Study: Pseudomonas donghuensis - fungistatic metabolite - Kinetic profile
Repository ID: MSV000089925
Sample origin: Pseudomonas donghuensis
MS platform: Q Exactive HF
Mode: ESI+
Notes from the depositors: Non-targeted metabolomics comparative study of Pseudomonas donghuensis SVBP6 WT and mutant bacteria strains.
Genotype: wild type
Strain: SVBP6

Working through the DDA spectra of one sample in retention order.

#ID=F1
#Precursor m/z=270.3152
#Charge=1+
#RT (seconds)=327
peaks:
Mz=57.071 height=100 ion=C4H9+; Mz=71.086 height=73 ion=C5H11+; Mz=85.102 height=35 ion=C6H13+; Mz=270.315 height=98 ion=precursor
//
Composition C18H40N+; not identified further. Class: Organonitrogen compounds.

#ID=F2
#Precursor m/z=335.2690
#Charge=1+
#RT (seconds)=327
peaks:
Mz=57.071 height=6 ion=C4H9+; Mz=112.039 height=7 ion=C5H6NO2+; Mz=121.040 height=48 ion=C6H5N2O+; Mz=139.050 height=100 ion=C6H7N2O2+; Mz=335.269 height=94 ion=precursor
//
Likely formula C20H34N2O2 ([M+H]+, ion C20H35N2O2+). Class: Pyridines and derivatives.

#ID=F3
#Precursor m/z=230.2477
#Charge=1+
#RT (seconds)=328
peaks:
Mz=57.071 height=100 ion=C4H9+; Mz=71.086 height=70 ion=C5H11+; Mz=85.102 height=39 ion=C6H13+; Mz=230.248 height=65 ion=precursor
//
Composition C14H32NO+; not identified further.

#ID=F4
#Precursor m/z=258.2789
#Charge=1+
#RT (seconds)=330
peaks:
Mz=57.071 height=100 ion=C4H9+; Mz=71.086 height=69 ion=C5H11+; Mz=85.102 height=37 ion=C6H13+; Mz=220.983 height=4; Mz=230.248 height=4 ion=C14H32NO+; Mz=258.279 height=68 ion=precursor
//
Composition C16H36NO+; not identified further.

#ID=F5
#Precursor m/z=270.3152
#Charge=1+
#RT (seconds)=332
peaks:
Mz=57.070 height=96 ion=C4H9+; Mz=69.071 height=5 ion=C5H9+; Mz=71.086 height=83 ion=C5H11+; Mz=85.102 height=43 ion=C6H13+; Mz=95.029 height=4; Mz=221.904 height=8; Mz=266.966 height=4; Mz=270.315 height=100 ion=precursor
//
Composition C18H40N+; not identified further. Class: Organonitrogen compounds.

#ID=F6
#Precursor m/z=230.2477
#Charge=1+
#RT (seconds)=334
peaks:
Mz=57.071 height=100 ion=C4H9+; Mz=71.086 height=70 ion=C5H11+; Mz=85.102 height=38 ion=C6H13+; Mz=230.248 height=62 ion=precursor
//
Composition C14H32NO+; not identified further.

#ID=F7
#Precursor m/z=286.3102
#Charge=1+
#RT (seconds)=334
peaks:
Mz=57.071 height=100 ion=C4H9+; Mz=69.070 height=5 ion=C5H9+; Mz=71.086 height=73 ion=C5H11+; Mz=85.102 height=39 ion=C6H13+; Mz=218.983 height=10; Mz=286.310 height=68 ion=precursor
//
Composition C18H40NO+; not identified further.

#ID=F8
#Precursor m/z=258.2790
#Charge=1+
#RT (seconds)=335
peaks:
Mz=57.070 height=100 ion=C4H9+; Mz=58.066 height=4 ion=C3H8N+; Mz=69.070 height=4 ion=C5H9+; Mz=71.086 height=82 ion=C5H11+; Mz=85.102 height=41 ion=C6H13+; Mz=258.279 height=77 ion=precursor
//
Composition C16H36NO+; not identified further.

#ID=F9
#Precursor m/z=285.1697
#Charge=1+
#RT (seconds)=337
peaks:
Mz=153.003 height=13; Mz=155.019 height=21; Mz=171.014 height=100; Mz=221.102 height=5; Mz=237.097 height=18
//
Unassigned.

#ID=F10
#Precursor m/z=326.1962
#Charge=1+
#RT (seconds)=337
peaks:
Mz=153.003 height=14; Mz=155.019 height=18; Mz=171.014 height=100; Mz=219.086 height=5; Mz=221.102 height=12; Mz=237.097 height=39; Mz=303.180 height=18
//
Not annotated.

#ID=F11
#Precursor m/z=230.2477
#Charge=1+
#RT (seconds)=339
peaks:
Mz=57.071 height=100 ion=C4H9+; Mz=71.086 height=68 ion=C5H11+; Mz=85.102 height=40 ion=C6H13+; Mz=230.248 height=61 ion=precursor
//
Composition C14H32NO+; not identified further.

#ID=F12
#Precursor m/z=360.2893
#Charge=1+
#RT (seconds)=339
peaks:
Mz=55.055 height=19 ion=C4H7+; Mz=57.071 height=5 ion=C4H9+; Mz=58.066 height=21 ion=C3H8N+; Mz=67.055 height=5 ion=C5H7+; Mz=69.070 height=25 ion=C5H9+; Mz=83.086 height=9 ion=C6H11+; Mz=91.054 height=5 ion=C7H7+; Mz=93.070 height=4 ion=C7H9+
Mz=95.086 height=6 ion=C7H11+; Mz=97.102 height=5 ion=C7H13+; Mz=105.070 height=29 ion=C8H9+; Mz=120.081 height=67 ion=C8H10N+; Mz=133.064 height=6 ion=C9H9O+; Mz=134.096 height=31 ion=C9H12N+; Mz=220.031 height=15; Mz=224.237 height=14 ion=C15H30N+
Mz=314.284 height=100 ion=C22H36N+; Mz=342.277 height=4
//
Likely formula C23H37NO2 ([M+H]+, ion C23H38NO2+).

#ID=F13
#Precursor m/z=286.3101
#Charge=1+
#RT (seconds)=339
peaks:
Mz=57.070 height=100 ion=C4H9+; Mz=69.070 height=6 ion=C5H9+; Mz=71.086 height=73 ion=C5H11+; Mz=83.086 height=4 ion=C6H11+; Mz=85.102 height=40 ion=C6H13+; Mz=171.013 height=9; Mz=172.013 height=5; Mz=219.923 height=6
Mz=286.310 height=70 ion=precursor
//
Composition C18H40NO+; not identified further.

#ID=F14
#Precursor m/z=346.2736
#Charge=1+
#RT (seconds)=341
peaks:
Mz=69.070 height=5 ion=C5H9+; Mz=93.070 height=4 ion=C7H9+; Mz=121.065 height=100 ion=C8H9O+; Mz=138.091 height=19 ion=C8H12NO+; Mz=346.274 height=10 ion=precursor
//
Composition C22H36NO2+; not identified further. Class: Phenols.

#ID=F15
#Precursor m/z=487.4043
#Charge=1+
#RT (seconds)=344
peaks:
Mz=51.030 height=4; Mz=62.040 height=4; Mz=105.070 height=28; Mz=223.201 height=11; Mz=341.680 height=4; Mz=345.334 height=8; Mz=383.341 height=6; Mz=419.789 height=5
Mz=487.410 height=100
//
No confident match or formula.

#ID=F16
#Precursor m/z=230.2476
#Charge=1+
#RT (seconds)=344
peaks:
Mz=57.070 height=100 ion=C4H9+; Mz=71.086 height=64 ion=C5H11+; Mz=85.102 height=36 ion=C6H13+; Mz=230.248 height=60 ion=precursor
//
Composition C14H32NO+; not identified further.

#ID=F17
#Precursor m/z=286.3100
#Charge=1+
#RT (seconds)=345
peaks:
Mz=55.055 height=5 ion=C4H7+; Mz=57.071 height=100 ion=C4H9+; Mz=69.070 height=6 ion=C5H9+; Mz=71.086 height=69 ion=C5H11+; Mz=83.086 height=6 ion=C6H11+; Mz=85.102 height=38 ion=C6H13+; Mz=219.864 height=10; Mz=286.310 height=70 ion=precursor
//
Composition C18H40NO+; not identified further.

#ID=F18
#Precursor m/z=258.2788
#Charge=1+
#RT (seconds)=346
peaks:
Mz=57.071 height=100 ion=C4H9+; Mz=58.066 height=5 ion=C3H8N+; Mz=69.070 height=5 ion=C5H9+; Mz=71.086 height=75 ion=C5H11+; Mz=76.076 height=6 ion=C3H10NO+; Mz=85.102 height=39 ion=C6H13+; Mz=220.252 height=6; Mz=258.279 height=66 ion=precursor
//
Composition C16H36NO+; not identified further.

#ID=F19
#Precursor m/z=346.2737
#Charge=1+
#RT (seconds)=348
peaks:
Mz=57.071 height=5 ion=C4H9+; Mz=69.071 height=4 ion=C5H9+; Mz=107.049 height=11 ion=C7H7O+; Mz=120.057 height=6; Mz=146.060 height=30 ion=C9H8NO+; Mz=147.068 height=100 ion=C9H9NO+•; Mz=148.075 height=9 ion=C9H10NO+; Mz=150.055 height=19 ion=C8H8NO2+
Mz=164.070 height=49 ion=C9H10NO2+; Mz=188.107 height=13 ion=C12H14NO+; Mz=222.222 height=6 ion=C15H28N+; Mz=223.201 height=5; Mz=329.271 height=5; Mz=346.271 height=10 ion=precursor
//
Composition C22H36NO2+; not identified further.

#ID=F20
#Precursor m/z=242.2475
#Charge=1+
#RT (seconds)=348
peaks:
Mz=57.070 height=25 ion=C4H9+; Mz=69.070 height=4 ion=C5H9+; Mz=71.086 height=13 ion=C5H11+; Mz=74.061 height=5 ion=C3H8NO+; Mz=85.102 height=5 ion=C6H13+; Mz=88.076 height=17 ion=C4H10NO+; Mz=102.091 height=10 ion=C5H12NO+; Mz=116.107 height=3 ion=C6H14NO+
Mz=139.835 height=3; Mz=220.243 height=14; Mz=242.247 height=100 ion=precursor
//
Likely formula C15H31NO ([M+H]+, ion C15H32NO+).
Candidates for C15H31NO [M+H]+, with the chance of each: Pentadecanamide, CCCCCCCCCCCCCCC(N)=O: 0.21; N-tridecylacetamide, CCCCCCCCCCCCCNC(C)=O: 0.06; other: 0.73

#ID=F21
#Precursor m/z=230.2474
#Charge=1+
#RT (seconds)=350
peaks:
Mz=57.070 height=100 ion=C4H9+; Mz=71.086 height=70 ion=C5H11+; Mz=85.102 height=39 ion=C6H13+; Mz=230.248 height=67 ion=precursor
//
Composition C14H32NO+; not identified further.

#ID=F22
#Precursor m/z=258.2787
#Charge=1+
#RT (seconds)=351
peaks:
Mz=57.071 height=100 ion=C4H9+; Mz=58.066 height=5 ion=C3H8N+; Mz=62.024 height=29; Mz=71.086 height=73 ion=C5H11+; Mz=76.076 height=5 ion=C3H10NO+; Mz=85.102 height=41 ion=C6H13+; Mz=258.278 height=44 ion=precursor
//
Composition C16H36NO+; not identified further.
